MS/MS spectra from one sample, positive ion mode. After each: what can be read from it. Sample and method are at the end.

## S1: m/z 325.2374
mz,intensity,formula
83.0849,100,C6H11+
57.0694,81,C4H9+
67.0533,72,C5H7+
69.0692,69,C5H9+
109.1009,68,C8H13+
81.0694,52,C6H9+
95.0846,51,C7H11+
325.2372,51,C19H33O4+ (precursor)
149.1318,48,C11H17+
121.1012,45,C9H13+
97.1005,45,C7H13+
97.0641,43,C6H9O+
135.1162,41,C10H15+
107.0855,40,C8H11+
123.1162,38,C9H15+
205.1943,37,
71.0850,34,C5H11+
43.0540,34,
Interpretation: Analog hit: MG 16:1 | [M+H-H2O]+ | delta +13.9793 | +O -H2. 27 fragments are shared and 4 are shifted. That gives C19H33O4+. Suggests CH2 oxidized to a carbonyl. The scaffold is a hypothesis. Eluted at 3.7 min.

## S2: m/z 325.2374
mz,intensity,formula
55.0537,100,C4H7+
69.0694,60,C5H9+
81.0691,34,C6H9+
67.0535,32,C5H7+
43.0536,30,C3H7+
41.0378,28,C3H5+
57.0693,27,C4H9+
79.0536,27,C6H7+
83.0849,21,C6H11+
95.0851,21,C7H11+
93.0693,20,C7H9+
97.1012,13,C7H13+
97.0651,12,C6H9O+
121.1007,10,C9H13+
71.0848,9,C5H11+
109.1008,9,C8H13+
107.0851,9,C8H11+
57.0330,7,C3H5O+
Interpretation: Composition C19H33O4+; not identified further. Eluted at 3.7 min.

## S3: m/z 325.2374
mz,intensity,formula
55.0542,100,C4H7+
69.0695,79,C5H9+
67.0540,66,C5H7+
81.0696,57,C6H9+
83.0851,40,C6H11+
93.0696,37,C7H9+
57.0693,37,C4H9+
43.0540,33,C3H7+
95.0852,30,C7H11+
79.0538,25,C6H7+
41.0380,23,C3H5+
97.0648,21,C6H9O+
107.0854,20,C8H11+
121.1006,17,C9H13+
57.0331,15,C3H5O+
109.1011,13,C8H13+
55.0173,12,C3H3O+
83.0491,9,C5H7O+
Interpretation: Composition C19H33O4+; not identified further. Eluted at 3.8 min.

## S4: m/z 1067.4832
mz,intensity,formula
209.1146,100,C10H18NaO3+
545.2359,80,
445.1839,36,
291.1226,27,C16H19O5+
83.0492,21,C5H7O+
255.1200,4,
546.2382,4,
187.1325,3,
Interpretation: Composition C54H76NaO20+; not identified further. Eluted at 3.8 min.

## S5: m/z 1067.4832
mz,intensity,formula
209.1142,100,C10H18NaO3+
545.2364,46,
445.1827,21,
291.1227,18,C16H19O5+
83.0487,17,C5H7O+
55.0535,4,
545.2000,3,
210.1179,3,
209.1699,3,
545.4990,3,
1021.5343,2,
Interpretation: Composition C54H76NaO20+; not identified further. Eluted at 3.8 min.
Structure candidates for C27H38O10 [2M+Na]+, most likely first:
Neohelmanthicin C, CC=C(C)C(=O)OC(c1cc(OC)c2c(c1)OCO2)C(C)OC(=O)C(C)(O)C(C)OC(=O)CCCCC 0.30
other 0.70

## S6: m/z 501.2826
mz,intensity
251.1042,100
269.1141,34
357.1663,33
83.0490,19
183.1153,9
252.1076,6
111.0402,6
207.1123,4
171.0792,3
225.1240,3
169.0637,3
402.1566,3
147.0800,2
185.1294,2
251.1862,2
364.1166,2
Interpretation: Not annotated. Eluted at 3.8 min.

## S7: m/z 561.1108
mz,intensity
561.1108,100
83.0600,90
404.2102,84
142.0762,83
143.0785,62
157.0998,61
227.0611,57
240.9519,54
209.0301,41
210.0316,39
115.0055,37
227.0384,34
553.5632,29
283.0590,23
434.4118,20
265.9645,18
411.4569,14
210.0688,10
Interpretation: Not annotated. Eluted at 3.9 min.

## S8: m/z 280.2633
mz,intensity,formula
263.2366,100,C18H31O+
280.2622,49,C18H34NO+ (precursor)
95.0857,47,C7H11+
245.2261,42,C18H29+
81.0689,39,C6H9+
83.0847,26,C6H11+
123.1160,20,C9H15+
165.1628,14,C12H21+
107.0852,13,C8H11+
109.1012,12,C8H13+
181.1573,12,C12H21O+
119.0852,11,C9H11+
55.0532,10,C4H7+
85.1002,9,C6H13+
57.0690,8,C4H9+
141.1267,7,C9H17O+
128.1067,7,C7H14NO+
86.0583,7,
Interpretation: Composition C18H34NO+; not identified further. Eluted at 3.9 min.

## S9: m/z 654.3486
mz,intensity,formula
277.1065,100,C15H17O5+
231.1010,73,C14H15O3+
217.0854,62,C13H13O3+
189.0905,60,C12H13O2+
259.0965,57,C15H15O4+
143.0846,48,C11H11+
83.0483,41,C5H7O+
319.1534,39,C18H23O5+
477.2487,39,C26H37O8+
215.1057,37,C14H15O2+
365.1578,33,C19H25O7+
161.0955,33,C11H13O+
199.0742,32,C13H11O2+
205.0851,28,C12H13O3+
347.1476,24,C19H23O6+
259.1299,23,
113.0953,21,C7H13O+
171.0800,20,C12H11O+
Interpretation: Likely formula C33H48O12 ([M+NH4]+, ion C33H52NO12+). Eluted at 3.9 min.
Structure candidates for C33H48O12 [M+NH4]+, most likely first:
CC=C(C)C(=O)OC1C(C)=C2C(C1OC(=O)CCCCCC)C(C)(OC(C)=O)CC(OC(=O)CCC)C1(O)C2OC(=O)C1(C)O (in silico) 0.13
CC=C(C)C(=O)OC1C(C)=C2C(C1OC(=O)CCCCCCC)C(C)(OC(C)=O)CC(OC(=O)CC)C1(O)C2OC(=O)C1(C)O 0.07
CC=C(C)C(=O)OC1C(C)=C2C(C1OC(=O)CCCCC)C(C)(OC(C)=O)CC(OC(=O)CCC)C1(O)C2OC2OCOC21C 0.03
other 0.77

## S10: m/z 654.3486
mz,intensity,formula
277.1070,100,C15H17O5+
143.0848,73,C11H11+
231.1020,65,C14H15O3+
217.0852,62,C13H13O3+
259.0960,50,C15H15O4+
83.0490,48,C5H7O+
161.0956,41,C11H13O+
347.1502,40,C19H23O6+
477.2476,40,C26H37O8+
215.1071,33,C14H15O2+
319.1530,32,C18H23O5+
113.0958,32,C7H13O+
189.0892,27,C12H13O2+
160.0875,26,C11H12O+•
363.1800,25,C20H27O6+
199.0740,24,C13H11O2+
171.0792,18,C12H11O+
365.1568,16,C19H25O7+
Interpretation: Likely formula C33H48O12 ([M+NH4]+, ion C33H52NO12+). Eluted at 3.9 min.
Structure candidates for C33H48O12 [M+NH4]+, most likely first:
CC=C(C)C(=O)OC1C(C)=C2C(C1OC(=O)CCCCCC)C(C)(OC(C)=O)CC(OC(=O)CCC)C1(O)C2OC(=O)C1(C)O (in silico) 0.13
CC=C(C)C(=O)OC1C(C)=C2C(C1OC(=O)CCCCCCC)C(C)(OC(C)=O)CC(OC(=O)CC)C1(O)C2OC(=O)C1(C)O 0.07
CC=C(C)C(=O)OC1C(C)=C2C(C1OC(=O)CCCCC)C(C)(OC(C)=O)CC(OC(=O)CCC)C1(O)C2OC2OCOC21C 0.03
other 0.77

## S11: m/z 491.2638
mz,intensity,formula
57.0691,100,C4H9+
143.0850,73,C11H11+
43.0171,64,C2H3O+
189.0901,42,C12H13O2+
171.0796,38,C12H11O+
160.0879,31,C11H12O+•
147.0798,29,C10H11O+
161.0952,27,C11H13O+
128.0612,23,C10H8+•
43.0532,20,C3H7+
213.0904,20,C14H13O2+
251.0902,19,C13H15O5+
205.0854,18,C12H13O3+
199.0742,16,C13H11O2+
170.0720,13,C12H10O+•
185.0953,13,C13H13O+
157.0993,13,
129.0694,12,C10H9+
Interpretation: Composition C27H39O8+; not identified further. Eluted at 4.2 min.

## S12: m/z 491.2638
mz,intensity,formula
57.0693,100,C4H9+
43.0173,69,C2H3O+
161.0948,43,C11H13O+
171.0797,41,C12H11O+
143.0856,40,C11H11+
189.0899,38,C12H13O2+
128.0623,33,C10H8+•
251.0898,33,C13H15O5+
205.0862,24,C12H13O3+
147.0796,21,C10H11O+
160.0880,18,C11H12O+•
43.0533,17,C3H7+
170.0719,17,C12H10O+•
231.1007,17,C14H15O3+
172.0880,17,C12H12O+•
199.0736,15,C13H11O2+
119.0854,14,C9H11+
213.0916,14,C14H13O2+
Interpretation: Composition C27H39O8+; not identified further. Eluted at 4.3 min.

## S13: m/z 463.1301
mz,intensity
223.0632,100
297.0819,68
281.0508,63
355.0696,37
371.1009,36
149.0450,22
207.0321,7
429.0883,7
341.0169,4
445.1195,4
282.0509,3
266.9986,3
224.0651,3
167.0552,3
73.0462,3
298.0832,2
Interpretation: Unassigned. Eluted at 4.4 min.

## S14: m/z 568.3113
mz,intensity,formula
57.0692,100,C4H9+
127.1104,58,C8H15O+
109.1007,12,C8H13+
209.0803,9,C11H13O4+
43.0537,6,C3H7+
191.0696,5,C11H11O3+
67.0533,4,C5H7+
243.1583,4,C13H23O4+
133.0645,4,
179.0700,3,
137.0585,3,
147.0433,3,
43.0171,3,
177.0538,3,
289.1069,2,
127.1679,2,
83.0485,2,
Interpretation: Likely formula C29H42O10 ([M+NH4]+, ion C29H46NO10+). Eluted at 4.5 min.
Structure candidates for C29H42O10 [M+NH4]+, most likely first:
Neohelmanthicin B, CC=C(C)C(=O)OC(c1cc(OC)c2c(c1)OCO2)C(C)OC(=O)C(C)(O)C(C)OC(=O)CCCCCCC 0.35
other 0.65

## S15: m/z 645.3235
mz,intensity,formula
341.1349,100,C18H22NaO5+
585.3026,98,C31H46NaO9+
485.2499,98,
645.3240,72,C33H50NaO11+ (precursor)
397.1986,44,
441.1859,32,C23H30NaO7+
253.0818,27,C14H14NaO3+
171.0792,24,C12H11O+
467.2378,22,C26H36NaO6+
545.2717,19,
189.0908,18,C12H13O2+
231.1000,14,
205.0862,12,C12H13O3+
313.1408,9,
497.2516,8,C27H38NaO7+
213.0906,8,C14H13O2+
147.0792,7,C10H11O+
319.1501,7,C16H24NaO5+
Interpretation: Likely formula C33H50O11 ([M+Na]+, ion C33H50NaO11+). Eluted at 4.6 min.
Structure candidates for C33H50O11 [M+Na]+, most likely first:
CC=C(C)C(=O)OC1C(C)=C2C(C1OC(=O)CCCCCCC)C(C)(OC(C)=O)CC(OC(=O)CCC)C1(O)CC(O)OC21 (in silico) 0.06
CC=C(C)C(=O)OC1C(C)=C2C(C1OC(=O)CCCCCCC)C(C)(OC(C)=O)CC(OC(=O)CCC)C1(O)C(O)COC21 (in silico) 0.04
other 0.90

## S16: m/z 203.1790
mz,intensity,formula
81.0691,100,C6H9+
95.0849,61,C7H11+
107.0851,50,C8H11+
109.1004,47,C8H13+
121.1010,43,C9H13+
93.0694,38,C7H9+
67.0541,38,C5H7+
91.0544,28,C7H7+
105.0687,27,C8H9+
147.1161,25,C11H15+
79.0538,19,C6H7+
55.0533,12,C4H7+
203.1788,11,C15H23+ (precursor)
135.1168,10,C10H15+
119.0853,9,C9H11+
133.0991,7,
69.0691,6,C5H9+
123.1178,6,C9H15+
Interpretation: Composition C15H23+; not identified further. Eluted at 4.6 min.

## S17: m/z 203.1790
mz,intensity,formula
67.0539,100,C5H7+
81.0690,80,C6H9+
79.0535,75,C6H7+
105.0698,74,C8H9+
55.0539,63,C4H7+
91.0534,62,C7H7+
77.0385,45,C6H5+
41.0377,44,C3H5+
95.0857,19,C7H11+
103.0534,16,C8H7+
93.0695,14,C7H9+
119.0836,13,
53.0376,10,C4H5+
117.0693,7,C9H9+
68.0562,7,
106.0717,7,
104.0604,7,
109.0994,7,
Interpretation: Composition C15H23+; not identified further. Eluted at 4.6 min.

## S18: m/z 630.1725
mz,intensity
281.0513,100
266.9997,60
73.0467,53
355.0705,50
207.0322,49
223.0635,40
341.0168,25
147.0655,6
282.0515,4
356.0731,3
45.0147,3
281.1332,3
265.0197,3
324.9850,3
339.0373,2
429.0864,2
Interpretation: No confident match or formula. Eluted at 4.7 min.

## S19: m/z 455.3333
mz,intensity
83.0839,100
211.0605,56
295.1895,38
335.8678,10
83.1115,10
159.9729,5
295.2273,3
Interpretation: Not annotated. Eluted at 4.8 min.

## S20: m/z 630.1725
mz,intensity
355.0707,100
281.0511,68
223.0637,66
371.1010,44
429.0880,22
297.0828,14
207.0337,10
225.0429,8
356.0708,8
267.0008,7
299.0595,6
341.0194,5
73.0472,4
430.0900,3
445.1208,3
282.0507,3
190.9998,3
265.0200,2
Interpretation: No confident match or formula. Eluted at 4.8 min.

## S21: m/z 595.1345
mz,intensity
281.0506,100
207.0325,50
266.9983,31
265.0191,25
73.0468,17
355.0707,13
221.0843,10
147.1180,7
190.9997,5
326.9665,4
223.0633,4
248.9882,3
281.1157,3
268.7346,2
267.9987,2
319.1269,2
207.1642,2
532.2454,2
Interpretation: Unassigned. Eluted at 4.9 min.

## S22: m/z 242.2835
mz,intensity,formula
57.0692,100,C4H9+
85.1006,100,C6H13+
43.0549,87,C3H7+
71.0851,50,C5H11+
81.0703,45,
41.0388,43,C3H5+
83.0842,20,C6H11+
220.9754,19,
182.9896,16,
72.0442,15,
81.0867,11,
118.0026,5,
81.1157,3,
58.0507,3,
Interpretation: Composition C16H36N+; not identified further. Eluted at 4.9 min.

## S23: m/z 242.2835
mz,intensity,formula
41.0382,100,C3H5+
43.0537,95,C3H7+
57.0690,29,C4H9+
69.9504,27,
74.8809,7,
71.0848,7,C5H11+
41.0634,7,
Interpretation: Composition C16H36N+; not identified further. Eluted at 4.9 min.

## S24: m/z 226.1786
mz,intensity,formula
81.0695,100,C6H9+
95.0854,43,C7H11+
67.0548,32,C5H7+
173.1320,28,C13H17+
93.0703,25,C7H9+
98.9619,21,
79.0540,18,C6H7+
121.1008,17,C9H13+
131.0848,17,C10H11+
131.0016,17,
185.1135,16,
107.0840,14,
69.0337,12,C4H5O+
83.0844,11,C6H11+
119.0845,10,C9H11+
111.0840,10,
99.9755,6,
147.1153,5,
Interpretation: Composition C13H24NO2+; not identified further. Eluted at 4.9 min.

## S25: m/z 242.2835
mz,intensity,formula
57.0695,100,C4H9+
43.0533,69,C3H7+
71.0856,23,C5H11+
41.0382,22,C3H5+
73.0463,12,
179.0930,4,
Interpretation: Composition C16H36N+; not identified further. Eluted at 5.0 min.

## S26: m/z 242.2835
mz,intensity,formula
57.0696,100,C4H9+
43.0534,94,C3H7+
71.0848,37,C5H11+
85.0993,3,
42.9513,3,
89.8827,2,
Interpretation: Composition C16H36N+; not identified further. Eluted at 5.0 min.

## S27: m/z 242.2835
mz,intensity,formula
43.0541,100,C3H7+
41.0376,67,C3H5+
57.0696,60,C4H9+
41.0682,3,
233.0161,3,
Interpretation: Composition C16H36N+; not identified further. Eluted at 5.0 min.

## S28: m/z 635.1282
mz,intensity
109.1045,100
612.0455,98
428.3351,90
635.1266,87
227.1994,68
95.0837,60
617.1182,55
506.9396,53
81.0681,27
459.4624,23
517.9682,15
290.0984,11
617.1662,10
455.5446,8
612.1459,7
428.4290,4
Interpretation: No annotation. Eluted at 5.0 min.

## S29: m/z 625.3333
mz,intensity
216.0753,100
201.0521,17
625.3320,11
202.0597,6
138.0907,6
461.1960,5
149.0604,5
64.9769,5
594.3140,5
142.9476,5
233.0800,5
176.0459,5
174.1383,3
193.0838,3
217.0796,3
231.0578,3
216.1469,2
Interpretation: Unassigned. Eluted at 5.1 min.

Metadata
Source: Thapsia garganica
Preparation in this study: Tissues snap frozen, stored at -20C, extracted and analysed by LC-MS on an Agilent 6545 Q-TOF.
Title: Thapsia Chemical Defense
Accession: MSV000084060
